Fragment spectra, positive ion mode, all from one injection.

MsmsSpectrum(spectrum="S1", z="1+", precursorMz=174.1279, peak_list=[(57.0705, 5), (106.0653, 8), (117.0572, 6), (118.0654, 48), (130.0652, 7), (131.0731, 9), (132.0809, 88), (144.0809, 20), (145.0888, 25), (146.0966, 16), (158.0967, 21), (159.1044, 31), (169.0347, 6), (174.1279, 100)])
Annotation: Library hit: 2,2,4-Trimethyl-1,2-dihydroquinoline; C12H15N; [M+H]+; CC1=CC(C)(C)Nc2ccccc21. Retention 608 s.
Peak assignments: 57.0705 C4H9+; 106.0653 C7H8N+; 118.0654 C8H8N+; 130.0652 C9H8N+; 131.0731 C9H9N+•; 132.0809 C9H10N+; 144.0809 C10H10N+; 145.0888 C10H11N+•; 146.0966 C10H12N+; 158.0967 C11H12N+; 159.1044 C11H13N+•; 174.1279 C12H16N+ precursor

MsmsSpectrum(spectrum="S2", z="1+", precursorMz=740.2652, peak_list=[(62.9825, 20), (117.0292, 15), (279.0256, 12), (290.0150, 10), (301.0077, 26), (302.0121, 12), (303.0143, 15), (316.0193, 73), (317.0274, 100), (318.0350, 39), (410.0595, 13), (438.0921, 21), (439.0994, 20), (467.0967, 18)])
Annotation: No annotation. Retention 598 s.

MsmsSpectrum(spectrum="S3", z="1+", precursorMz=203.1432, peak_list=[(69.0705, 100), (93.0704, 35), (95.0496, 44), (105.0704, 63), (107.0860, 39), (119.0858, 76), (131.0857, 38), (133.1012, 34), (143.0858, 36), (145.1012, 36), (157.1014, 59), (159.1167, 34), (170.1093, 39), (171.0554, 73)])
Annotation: The ion is C14H19O+. (p = 1.00). Retention 582 s.
Peak assignments: 69.0705 C5H9+; 93.0704 C7H9+; 95.0496 C6H7O+; 105.0704 C8H9+; 107.0860 C8H11+; 119.0858 C9H11+; 131.0857 C10H11+; 133.1012 C10H13+; 143.0858 C11H11+; 145.1012 C11H13+; 157.1014 C12H13+; 159.1167 C12H15+; 170.1093 C13H14+•

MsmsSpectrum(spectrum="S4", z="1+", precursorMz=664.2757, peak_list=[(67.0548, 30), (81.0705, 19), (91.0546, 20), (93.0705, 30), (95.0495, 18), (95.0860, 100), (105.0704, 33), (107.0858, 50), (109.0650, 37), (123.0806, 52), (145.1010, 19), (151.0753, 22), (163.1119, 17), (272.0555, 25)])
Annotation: The ion is C36H42NO11+. (p = 0.93). Retention 586 s.
Peak assignments: 67.0548 C5H7+; 81.0705 C6H9+; 91.0546 C7H7+; 93.0705 C7H9+; 95.0495 C6H7O+; 95.0860 C7H11+; 105.0704 C8H9+; 107.0858 C8H11+; 109.0650 C7H9O+; 123.0806 C8H11O+; 145.1010 C11H13+; 151.0753 C9H11O2+; 163.1119 C11H15O+; 272.0555 C14H10NO5+

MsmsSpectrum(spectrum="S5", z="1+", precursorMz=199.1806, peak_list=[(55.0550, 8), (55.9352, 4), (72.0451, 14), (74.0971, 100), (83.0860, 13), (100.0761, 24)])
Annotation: C11H23N2O+; most likely C11H22N2O as [M+H]+. No structure assigned. Class: Organic carbonic acids and derivatives. (p = 0.96). Retention 603 s.
Possible structures for C11H22N2O [M+H]+ (probability): 20% 3-cyclohexyl-1,1-diethylurea, CCN(CC)C(=O)NC1CCCCC1; 80% other
Peak assignments: 55.0550 C4H7+; 72.0451 C3H6NO+; 74.0971 C4H12N+; 83.0860 C6H11+; 100.0761 C5H10NO+

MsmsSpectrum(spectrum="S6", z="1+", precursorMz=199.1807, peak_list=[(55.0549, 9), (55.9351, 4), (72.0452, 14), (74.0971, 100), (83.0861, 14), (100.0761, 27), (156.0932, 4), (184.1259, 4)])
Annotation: C11H23N2O+; most likely C11H22N2O as [M+H]+. No structure assigned. Class: Organic carbonic acids and derivatives. (p = 0.95). Retention 591 s.
Possible structures for C11H22N2O [M+H]+ (probability): 20% 3-cyclohexyl-1,1-diethylurea, CCN(CC)C(=O)NC1CCCCC1; 80% other
Peak assignments: 55.0549 C4H7+; 72.0452 C3H6NO+; 74.0971 C4H12N+; 83.0861 C6H11+; 100.0761 C5H10NO+

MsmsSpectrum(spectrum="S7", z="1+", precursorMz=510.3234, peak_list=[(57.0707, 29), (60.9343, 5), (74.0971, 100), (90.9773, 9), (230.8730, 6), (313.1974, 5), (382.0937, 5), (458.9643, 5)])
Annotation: Not annotated. Retention 586 s.

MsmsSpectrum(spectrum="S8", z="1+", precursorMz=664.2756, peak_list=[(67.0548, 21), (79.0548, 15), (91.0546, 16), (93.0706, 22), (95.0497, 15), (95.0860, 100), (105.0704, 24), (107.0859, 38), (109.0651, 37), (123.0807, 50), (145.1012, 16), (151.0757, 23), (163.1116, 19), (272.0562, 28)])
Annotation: The ion is C36H42NO11+. (p = 0.93). Retention 596 s.
Peak assignments: 67.0548 C5H7+; 79.0548 C6H7+; 91.0546 C7H7+; 93.0706 C7H9+; 95.0497 C6H7O+; 95.0860 C7H11+; 105.0704 C8H9+; 107.0859 C8H11+; 109.0651 C7H9O+; 123.0807 C8H11O+; 145.1012 C11H13+; 151.0757 C9H11O2+; 163.1116 C11H15O+; 272.0562 C14H10NO5+

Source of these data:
Acquired on: Q Exactive HF
Preparation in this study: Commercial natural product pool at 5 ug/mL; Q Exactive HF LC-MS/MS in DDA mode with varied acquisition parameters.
Method: DDA, NCE 50
Dose: 5 ug/mL
Material: commercial natural products pool
Project: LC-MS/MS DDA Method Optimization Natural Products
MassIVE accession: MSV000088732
